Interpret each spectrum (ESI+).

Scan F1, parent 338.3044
strong (>30%): 338.305 [C21H40NO2+ (precursor)]
medium (5-30%): 95.086 [C7H11+] 110.060 [C6H8NO+] 124.076 [C7H10NO+] 320.294 [C21H38NO+ (H2O lost)]
weak (<5%): 98.060 [C5H8NO+] 109.100 [C8H13+] 319.300
Call: Ion formula C21H40NO2+; adduct and structure open. RT 967 s.

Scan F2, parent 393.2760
strong (>30%): 393.276 [C25H38NaO2+ (precursor)]
medium (5-30%): 69.070 [C5H9+] 83.086 [C6H11+] 125.133 [C9H17+] 157.101 [C12H13+] 251.179 311.237 377.320
weak (<5%): 81.070 [C6H9+] 95.086 [C7H11+] 109.101 [C8H13+] 197.132 [C15H17+ (C10H21NaO2 lost)] 209.131 211.147 253.195 [C19H25+ (C6H13NaO2 lost)] 269.189 271.205 [C19H27O+ (C6H11NaO lost)] 391.337
Call: Ion formula C25H38NaO2+; adduct and structure open. Class: Prenol lipids. This ion alone may not settle the call. RT 968 s.

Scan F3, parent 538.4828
strong (>30%): 85.029 [C4H5O2+] 538.483 [C33H64NO4+ (precursor)]
medium (5-30%): 144.101 [C7H14NO2+]
weak (<5%): 81.070 83.086 86.032 95.086 [C7H11+] 97.102 109.101 121.102 137.132 535.362 535.934 536.367 536.436
Call: Ion formula C33H64NO4+; adduct and structure open. Class: Fatty Acyls. RT 968 s.

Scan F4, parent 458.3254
strong (>30%): 458.326 [C28H44NO4+ (precursor)]
medium (5-30%): 81.070 [C6H9+] 93.070 [C7H9+] 95.086 [C7H11+] 105.070 [C8H9+] 107.085 [C8H11+] 109.101 [C8H13+] 119.085 [C9H11+] 121.101 123.116 131.085 [C10H11+] 135.116 137.132 151.075 [C9H11O2+] 191.179 [C14H23+] 412.320 [C27H42NO2+ (CH2O2 lost)] 440.315 [C28H42NO3+ (H2O lost)]
weak (<5%): 149.132 [C11H17+]
Call: Ion formula C28H44NO4+; adduct and structure open. RT 970 s.

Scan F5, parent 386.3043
strong (>30%): 386.305 [C25H40NO2+ (precursor)]
medium (5-30%): 81.071 [C6H9+] 93.070 [C7H9+] 95.086 [C7H11+] 105.070 [C8H9+] 107.086 [C8H11+] 109.101 [C8H13+] 119.086 [C9H11+] 121.101 123.116 135.117 137.132 149.132 [C11H17+] 163.147 [C12H19+] 191.179 [C14H23+ (C11H17NO2 lost)] 217.194 [C16H25+ (C9H15NO2 lost)] 369.278 [C25H37O2+ (NH3 lost)] 371.293
Call: Likely formula C25H39NO2 ([M+H]+, ion C25H40NO2+). RT 971 s.

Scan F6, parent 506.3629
strong (>30%): 95.086 [C7H11+] 121.064 [C8H9O+] 137.132 506.364 [C33H48NO3+ (precursor)]
medium (5-30%): 81.070 [C6H9+] 91.054 [C7H7+] 93.070 [C7H9+] 103.054 [C8H7+] 109.101 [C8H13+] 119.085 [C9H11+] 122.068 136.075 [C8H10NO+] 138.135 147.080 [C10H11O+] 165.090 [C10H13O2+] 302.174 [C18H24NO3+] 370.237 [C23H32NO3+ (C10H16 lost)] 488.351 [C33H46NO2+ (H2O lost)]
Call: Likely formula C33H47NO3 ([M+H]+, ion C33H48NO3+). RT 973 s.

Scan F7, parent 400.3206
strong (>30%): 400.320 [C26H42NO2+ (precursor)]
medium (5-30%): 95.085 [C7H11+] 107.086 [C8H11+] 109.101 [C8H13+] 110.060 [C6H8NO+] 121.101 123.117 135.116 149.132 [C11H17+] 177.163 [C13H21+] 259.241 [C19H31+ (C7H11NO2 lost)]
weak (<5%): 81.070 [C6H9+] 93.070 [C7H9+] 128.070 [C6H10NO2+] 133.101 [C10H13+] 147.116 [C11H15+] 260.244 287.200 [C19H27O2+ (C7H15N lost)]
Call: Ion formula C26H42NO2+; adduct and structure open. Class: Prenol lipids. RT 973 s.

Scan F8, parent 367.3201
strong (>30%): 81.070 [C6H9+] 93.070 [C7H9+] 95.086 [C7H11+] 105.070 [C8H9+] 107.085 [C8H11+] 109.101 [C8H13+] 111.044 [C6H7O2+] 119.085 [C9H11+] 121.101 123.117 135.117 137.132 149.132 [C11H17+] 205.195 [C15H25+ (C8H18O3 lost)] 273.184 287.201 349.310 [C23H41O2+ (H2O lost)] 367.321 [C23H43O3+ (precursor)]
Call: Ion formula C23H43O3+; adduct and structure open. RT 979 s.

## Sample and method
Source: Tethya (sponge)
Study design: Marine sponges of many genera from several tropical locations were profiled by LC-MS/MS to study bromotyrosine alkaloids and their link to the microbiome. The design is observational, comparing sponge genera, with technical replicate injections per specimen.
Extract: dichloromethane-methanol (1:1)
Setting: Solomon Islands
Material: frozen sponge tissue
Method: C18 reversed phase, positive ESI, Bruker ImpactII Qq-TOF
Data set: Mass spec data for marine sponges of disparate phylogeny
